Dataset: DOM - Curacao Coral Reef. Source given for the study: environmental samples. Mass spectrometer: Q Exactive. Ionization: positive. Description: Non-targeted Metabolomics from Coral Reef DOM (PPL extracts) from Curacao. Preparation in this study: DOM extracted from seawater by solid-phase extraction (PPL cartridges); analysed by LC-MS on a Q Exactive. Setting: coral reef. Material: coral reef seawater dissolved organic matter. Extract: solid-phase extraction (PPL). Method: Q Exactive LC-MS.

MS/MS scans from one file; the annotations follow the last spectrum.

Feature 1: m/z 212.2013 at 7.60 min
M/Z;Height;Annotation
212.2011;100;C13H26NO+ precursor
177.1640;85;C13H21+ (loss of H2O + NH3)
97.1013;76;C7H13+
83.0858;55;C6H11+
195.1745;47;C13H23O+ (loss of NH3)
95.0857;46;C7H11+
121.1012;41;
81.0701;41;C6H9+
85.0650;31;C5H9O+
107.0856;31;C8H11+
135.1168;30;C10H15+ (loss of C3H11NO)
97.0650;27;C6H9O+
99.0441;25;
111.0805;25;C7H11O+
134.1048;25;
111.1170;22;C8H15+
109.1012;21;C8H13+
93.0701;21;C7H9+
100.0758;21;C5H10NO+
86.0683;21;
114.0914;21;C6H12NO+ (loss of C7H14)
176.1156;20;
Feature 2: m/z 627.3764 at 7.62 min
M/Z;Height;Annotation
178.1229;100;C11H16NO+
161.0600;24;C10H9O2+
497.2654;14;C28H37N2O6+
610.3489;12;C34H48N3O7+ (loss of NH3)
196.1334;10;C11H18NO2+
404.2550;8;C22H34N3O4+
274.1440;5;C16H20NO3+
384.1812;5;C22H26NO5+
469.2708;4;C27H37N2O5+
121.0650;3;
405.2404;3;
Feature 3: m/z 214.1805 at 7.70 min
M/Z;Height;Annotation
214.1799;100;C12H24NO2+ precursor
81.0701;46;C6H9+
147.1170;35;C11H15+ (loss of CH9NO2)
182.1541;24;C11H20NO+ (loss of CH4O)
119.0857;19;C9H11+ (loss of C3H13NO2)
95.0856;19;C7H11+
105.0700;16;C8H9+
197.1538;16;C12H21O2+ (loss of NH3)
165.1276;14;C11H17O+ (loss of CH7NO)
121.1013;14;C9H13+ (loss of C3H11NO2)
91.0544;14;C7H7+
123.1169;11;C9H15+ (loss of C3H9NO2)
79.0545;8;C6H7+
164.1425;7;
93.0700;6;C7H9+
107.0856;6;C8H11+
99.0806;5;C6H11O+
97.0650;5;C6H9O+
83.0857;4;C6H11+
135.1171;4;C10H15+ (loss of C2H9NO2)
84.0810;4;C5H10N+
162.1276;4;C11H16N+ (loss of CH8O2)
Feature 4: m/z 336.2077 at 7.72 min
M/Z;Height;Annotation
336.2073;100;C21H26N3O+ precursor
86.0966;29;C5H12N+
223.1232;24;C15H15N2+
106.0652;3;C7H8N+
245.1539;1;
Feature 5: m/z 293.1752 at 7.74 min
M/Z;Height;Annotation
293.1743;100;C17H25O4+ precursor
275.1639;48;C17H23O3+ (loss of H2O)
99.0442;34;C5H7O2+
257.1540;32;C17H21O2+ (loss of 2 H2O)
95.0857;30;C7H11+
147.1169;30;C11H15+
119.0857;29;C9H11+
167.1069;27;C10H15O2+
229.1589;26;C16H21O+ (loss of CH2O2 + H2O)
159.1169;25;C12H15+
133.1012;25;C10H13+
121.1013;25;C9H13+
107.0856;25;C8H11+
105.0700;25;C8H9+
123.0805;24;C8H11O+
81.0701;23;C6H9+
211.1486;23;C16H19+ (loss of CH6O4)
145.1013;21;C11H13+
275.2002;20;
93.0701;19;C7H9+
151.1119;18;C10H15O+
97.0650;18;C6H9O+
Feature 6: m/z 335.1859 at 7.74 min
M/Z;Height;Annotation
335.1840;100;C19H27O5+ precursor
133.1013;53;C10H13+
211.1482;53;C16H19+
257.1537;47;C17H21O2+ (loss of C2H6O3)
107.0856;45;C8H11+
317.1751;44;C19H25O4+ (loss of H2O)
81.0701;43;C6H9+
157.1014;41;C12H13+
119.0856;36;C9H11+
105.0700;35;C8H9+
169.1012;35;C13H13+
131.0856;34;C10H11+
145.1013;34;C11H13+
147.0806;33;C10H11O+
239.1434;32;C17H19O+ (loss of C2H8O4)
197.1328;31;C15H17+
271.1693;28;C18H23O2+ (loss of CH2O2 + H2O)
149.0964;27;C10H13O+
99.0441;27;C5H7O2+
229.1586;26;C16H21O+
95.0856;25;C7H11+
143.0857;24;C11H11+
Feature 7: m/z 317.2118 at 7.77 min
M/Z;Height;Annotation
299.2010;100;C20H27O2+ (loss of H2O)
317.2117;71;C20H29O3+ precursor
299.1649;21;
215.1434;20;C15H19O+
95.0856;19;C7H11+
107.0856;19;C8H11+
157.1014;19;C12H13+
197.1327;18;C15H17+
109.1014;18;C8H13+
161.0963;17;C11H13O+
281.1902;17;C20H25O+ (loss of 2 H2O)
243.1205;16;
141.0546;16;C7H9O3+
145.1011;16;C11H13+
81.0702;15;C6H9+
93.0700;14;C7H9+
171.1173;14;C13H15+
173.1327;13;C13H17+
211.1480;13;C16H19+
119.0856;13;C9H11+
133.1013;13;C10H13+
121.1014;13;C9H13+
Feature 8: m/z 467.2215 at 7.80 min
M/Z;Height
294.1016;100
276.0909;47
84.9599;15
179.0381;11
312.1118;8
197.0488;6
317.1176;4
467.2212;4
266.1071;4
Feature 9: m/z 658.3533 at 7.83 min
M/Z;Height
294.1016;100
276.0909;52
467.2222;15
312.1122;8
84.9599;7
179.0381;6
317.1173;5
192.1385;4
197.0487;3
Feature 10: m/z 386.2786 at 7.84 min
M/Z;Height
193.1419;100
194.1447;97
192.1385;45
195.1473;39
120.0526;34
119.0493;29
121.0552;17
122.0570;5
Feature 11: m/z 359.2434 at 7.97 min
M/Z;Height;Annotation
291.1957;100;C18H27O3+ (loss of CH8O3)
109.0650;96;C7H9O+
123.0806;91;C8H11O+
305.2118;76;C19H29O3+ (loss of 3 H2O)
95.0493;57;C6H7O+
323.2228;56;C19H31O4+ (loss of 2 H2O)
251.1644;50;
81.0702;46;C6H9+
256.2273;45;
273.1853;45;C18H25O2+ (loss of CH10O4)
177.1276;39;C12H17O+
159.1169;37;C12H15+
121.1012;31;C9H13+
93.0701;28;C7H9+
95.0856;28;C7H11+
107.0857;27;C8H11+
219.1385;25;
145.1012;23;C11H13+
221.1534;23;
105.0701;22;C8H9+
135.1169;21;C10H15+
131.0857;21;C10H11+
Feature 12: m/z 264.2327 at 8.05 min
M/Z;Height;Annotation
219.1746;100;C15H23O+ (loss of C2H7N)
264.2332;36;C17H30NO+ precursor
95.0856;4;C7H11+
Feature 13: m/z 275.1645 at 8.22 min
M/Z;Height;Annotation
257.1538;100;C17H21O2+ (loss of H2O)
275.1641;77;C17H23O3+ precursor
197.1326;48;C15H17+ (loss of C2H6O3)
229.1589;46;C16H21O+ (loss of CH2O2)
145.1013;37;C11H13+
211.1483;32;C16H19+ (loss of CH2O2 + H2O)
133.1013;27;C10H13+
131.0856;26;C10H11+
169.1013;25;C13H13+
215.1434;24;C15H19O+ (loss of C2H4O2)
107.0856;24;C8H11+
105.0700;23;C8H9+
159.1169;23;C12H15+
99.0442;22;
177.0912;22;C11H13O2+ (loss of C6H10O)
119.0857;21;C9H11+
161.0963;20;C11H13O+
239.1434;19;C17H19O+ (loss of 2 H2O)
171.1170;19;C13H15+
157.1014;18;C12H13+
143.0856;16;C11H11+
187.1120;16;C13H15O+ (loss of C4H8O2)
Feature 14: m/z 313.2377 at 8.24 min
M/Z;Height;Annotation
113.0962;100;C7H13O+
85.1014;83;C6H13+
295.2270;73;C18H31O3+ (loss of H2O)
277.2165;48;C18H29O2+ (loss of 2 H2O)
95.0856;37;C7H11+
121.1013;33;C9H13+
165.1276;26;C11H17O+
81.0701;24;C6H9+
139.1118;23;C9H15O+
183.1381;20;C11H19O2+
155.1068;19;C9H15O2+
93.0700;19;C7H9+
107.0856;17;C8H11+
141.1274;16;C9H17O+
149.0963;15;C10H13O+
147.1169;14;C11H15+
97.1013;13;C7H13+
185.1174;12;C10H17O3+
167.1068;12;C10H15O2+
79.0545;12;C6H7+
99.0805;12;C6H11O+
105.0700;11;C8H9+
Feature 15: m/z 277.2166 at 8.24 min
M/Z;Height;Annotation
277.2158;100;C18H29O2+ precursor
93.0701;33;C7H9+
91.0544;31;C7H7+
107.0856;27;C8H11+
95.0857;24;C7H11+
135.1169;21;C10H15+
81.0702;21;C6H9+
121.1014;20;C9H13+
123.0207;20;
123.0416;20;
259.2053;19;C18H27O+ (loss of H2O)
157.0498;19;
133.1013;17;C10H13+
119.0856;17;C9H11+
147.1170;17;C11H15+
79.0546;16;C6H7+
105.0699;15;C8H9+
109.1014;14;C8H13+
149.1327;13;C11H17+
145.1012;13;C11H13+
131.0857;12;C10H11+
171.1171;11;
Feature 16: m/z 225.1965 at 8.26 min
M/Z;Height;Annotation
180.1748;100;C12H22N+ (loss of CH3NO)
124.1122;12;C8H14N+
208.1697;11;C13H22NO+ (loss of NH3)
138.1278;10;C9H16N+ (loss of C4H9NO)
107.0856;10;C8H11+
81.0701;9;C6H9+
95.0856;8;C7H11+
121.1013;8;C9H13+
163.1482;8;C12H19+ (loss of CH6N2O)
110.0965;8;C7H12N+
93.0700;7;C7H9+
109.1012;7;C8H13+
207.1379;6;
225.1961;6;C13H25N2O+ precursor
96.0808;6;C6H10N+
190.1592;5;C13H20N+ (loss of H2O + NH3)
147.1170;5;C11H15+ (loss of C2H10N2O)
79.0545;4;C6H7+
143.0259;3;
189.1276;3;
Feature 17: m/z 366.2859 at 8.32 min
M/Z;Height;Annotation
157.1226;100;C9H17O2+
99.0806;40;C6H11O+
115.0755;36;C6H11O2+
140.0378;28;
349.2592;22;C18H37O6+ (loss of NH3)
117.0911;18;C6H13O2+
81.0702;16;C6H9+
101.0963;11;C6H13O+
331.1911;10;
97.0649;8;C6H9O+
349.2016;8;
175.1336;7;C9H19O3+
313.1804;7;
303.1960;6;
285.1854;6;
348.2185;6;
215.1637;5;
349.1647;5;
107.0856;5;C8H11+
95.0856;5;C7H11+
303.1591;4;
331.1540;4;
Feature 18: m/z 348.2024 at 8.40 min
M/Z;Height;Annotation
159.0653;100;C7H11O4+
271.1541;69;C14H23O5+ (loss of C2H7NO2)
109.1013;60;C8H13+
163.1330;54;C8H19O3+
169.0860;42;C9H13O3+
151.0755;39;C9H11O2+
107.0703;11;C4H11O3+
133.0649;11;C9H9O+
173.1174;10;C9H17O3+
89.0599;8;C4H9O2+
125.0598;8;C7H9O2+
137.0961;6;C9H13O+
123.0804;6;C8H11O+
95.0856;5;C7H11+
105.0700;4;C8H9+
155.1067;4;
117.0548;4;
Feature 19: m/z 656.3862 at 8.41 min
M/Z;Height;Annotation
99.0442;100;C5H7O2+
89.0599;21;C4H9O2+
133.0861;18;C6H13O3+
99.0805;7;C6H11O+
401.2175;6;
143.0704;5;C7H11O3+
81.0700;4;
87.0443;3;
391.2342;3;
Feature 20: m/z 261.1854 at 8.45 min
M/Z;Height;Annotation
261.1853;100;C17H25O2+ precursor
105.0700;82;C8H9+
147.1170;55;C11H15+
113.0598;48;C6H9O2+
114.0632;47;
119.0857;36;C9H11+
243.1746;32;C17H23O+ (loss of H2O)
225.1640;25;C17H21+ (loss of 2 H2O)
201.1638;25;C15H21+ (loss of C2H4O2)
173.1327;24;C13H17+ (loss of C4H8O2)
159.1171;24;C12H15+
81.0701;23;C6H9+
133.1012;21;C10H13+
101.0599;18;C5H9O2+
95.0857;18;C7H11+
145.1012;18;C11H13+
183.1169;18;C14H15+ (loss of C3H10O2)
161.1326;16;C12H17+
107.0856;14;C8H11+
199.1481;12;C15H19+ (loss of C2H6O2)
109.1013;12;C8H13+
187.1119;11;C13H15O+ (loss of C4H10O)
Feature 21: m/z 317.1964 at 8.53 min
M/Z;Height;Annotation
111.0442;100;C6H7O2+
101.0598;77;C5H9O2+
129.0547;62;C6H9O3+
153.1275;57;C10H17O+
135.1169;43;C10H15+
147.0653;33;C6H11O4+
171.1381;31;C10H19O2+
83.0494;18;C5H7O+
281.1748;14;C16H25O4+ (loss of 2 H2O)
107.0856;12;C8H11+
97.0649;10;C6H9O+
93.0700;9;C7H9+
95.0857;9;C7H11+
81.0701;7;C6H9+
109.1013;6;C8H13+
299.1838;4;
83.0858;4;C6H11+
111.0805;4;
111.1169;3;
79.0545;3;
Feature 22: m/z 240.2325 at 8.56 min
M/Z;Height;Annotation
240.2322;100;C15H30NO+ precursor
95.0856;94;C7H11+
81.0701;51;C6H9+
121.1012;30;C9H13+
109.1012;27;C8H13+
223.1694;21;
187.1481;19;
107.0855;15;C8H11+
93.0700;14;C7H9+
135.1168;13;
83.0857;12;C6H11+
177.1638;10;C13H21+ (loss of C2H9NO)
79.0544;10;C6H7+
145.1012;8;
131.0855;7;
97.1012;7;C7H13+
205.1588;6;
119.0855;5;C9H11+
163.1482;5;C12H19+ (loss of C3H11NO)
149.1325;5;
123.0804;5;C8H11O+
183.1743;5;C12H23O+ (loss of C3H7N)
Feature 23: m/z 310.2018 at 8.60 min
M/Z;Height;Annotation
293.1750;100;C17H25O4+ (loss of NH3)
275.1645;48;C17H23O3+ (loss of H2O + NH3)
229.1589;44;C16H21O+ (loss of CH7NO3)
201.1638;35;C15H21+
257.1538;32;C17H21O2+ (loss of 2 H2O + NH3)
211.1483;28;C16H19+ (loss of CH9NO4)
217.1589;21;
145.1013;18;C11H13+
81.0701;17;C6H9+
119.0856;15;C9H11+
105.0700;14;C8H9+
95.0856;13;C7H11+
107.0856;13;C8H11+
247.1694;12;C16H23O2+ (loss of CH5NO2)
131.0857;12;C10H11+
133.1012;11;C10H13+
213.1639;11;
169.1012;11;C13H13+
93.0700;11;C7H9+
157.1013;11;C12H13+
231.1746;11;
187.1482;10;C14H19+
Feature 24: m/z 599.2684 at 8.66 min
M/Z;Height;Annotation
599.2673;100;C27H44NaO13+ precursor
413.1786;20;C18H30NaO9+
355.1366;19;C15H24NaO8+
227.0892;14;C9H16NaO5+
111.0441;11;C6H7O2+
395.1681;11;C18H28NaO8+
187.0965;10;C9H15O4+
453.2096;10;C21H34NaO9+
169.0473;7;C6H10NaO4+
267.1203;6;C12H20NaO5+
209.0787;6;C9H14NaO4+
245.1386;6;C12H21O5+
101.0598;4;C5H9O2+
129.0546;4;C6H9O3+
169.0859;3;C9H13O3+
83.0493;2;C5H7O+
227.1239;2;
125.0961;1;C8H13O+
97.1013;1;C7H13+
191.0684;1;C9H12NaO3+
147.0648;1;C6H11O4+
79.0543;1;
Feature 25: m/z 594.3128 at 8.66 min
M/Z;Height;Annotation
187.0966;100;C9H15O4+
245.1386;41;C12H21O5+
111.0441;37;C6H7O2+
373.1860;32;C18H29O8+
559.2748;15;C27H43O12+ (loss of H2O + NH3)
129.0547;14;C6H9O3+
169.0860;14;C9H13O3+
101.0598;13;C5H9O2+
431.2277;9;C21H35O9+
227.1279;9;C12H19O4+
83.0494;6;C5H7O+
147.0654;3;

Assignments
1 (212.2013): Ion formula C13H26NO+; adduct and structure open.
2 (627.3764): Ion formula C34H51N4O7+; adduct and structure open.
Candidates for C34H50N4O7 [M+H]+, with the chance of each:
COc1ccc(CC(OC(=O)C(Cc2ccc(OC)cc2)N(C)C)C(=O)N(C)C(C(=O)N(C)C(C(N)=O)C(C)C)C(C)C)cc1: 0.30
not listed: 0.70
3 (214.1805): Ion formula C12H24NO2+; adduct and structure open.
4 (336.2077): Ion formula C21H26N3O+; adduct and structure open.
5 (293.1752): Ion formula C17H25O4+; adduct and structure open.
6 (335.1859): Ion formula C19H27O5+; adduct and structure open.
7 (317.2118): Ion formula C20H29O3+; adduct and structure open.
8 (467.2215): Unknown.
9 (658.3533): Unknown.
10 (386.2786): Unassigned.
11 (359.2434): C19H35O6+; most likely C19H34O6 as [M+H]+. No structure assigned.
12 (264.2327): Ion formula C17H30NO+; adduct and structure open.
13 (275.1645): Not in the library, but it fragments like parthenolide (C=C1C(=O)OC2C1CCC(C)=CCCC1(C)OC21) offset by +26.0157 = +C2H2. Ion C17H23O3+, neutral C17H22O3. Reads as C2H2 more (two carbons and a double bond). The link is tentative.
14 (313.2377): Ion formula C18H33O4+; adduct and structure open.
15 (277.2166): Ion formula C18H29O2+; adduct and structure open. May be an in-source fragment of 14.
16 (225.1965): Ion formula C13H25N2O+; adduct and structure open.
17 (366.2859): C18H40NO6+; most likely C18H36O6 as [M+NH4]+. No structure assigned.
18 (348.2024): C16H30NO7+; most likely C16H26O7 as [M+NH4]+. No structure assigned.
19 (656.3862): C30H58NO14+; most likely C30H54O14 as [M+NH4]+. No structure assigned.
20 (261.1854): Ion formula C17H25O2+; adduct and structure open.
21 (317.1964): C16H29O6+; most likely C16H28O6 as [M+H]+. No structure assigned.
22 (240.2325): Ion formula C15H30NO+; adduct and structure open.
23 (310.2018): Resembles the [M+NH4]+ spectrum of Isolactarorufin (CC1(C)CC2C(C1)C(C)(O)C13CC1(COC3=O)C2O, m/z 284.1856); the precursor differs by +C2H2. Formula C17H24O4, [M+NH4]+. Likely change: C2H2 more (two carbons and a double bond). The link is tentative.
24 (599.2684): C27H44NaO13+; most likely C27H44O13 as [M+Na]+. No structure assigned.
25 (594.3128): C27H48NO13+; most likely C27H44O13 as [M+NH4]+. No structure assigned.
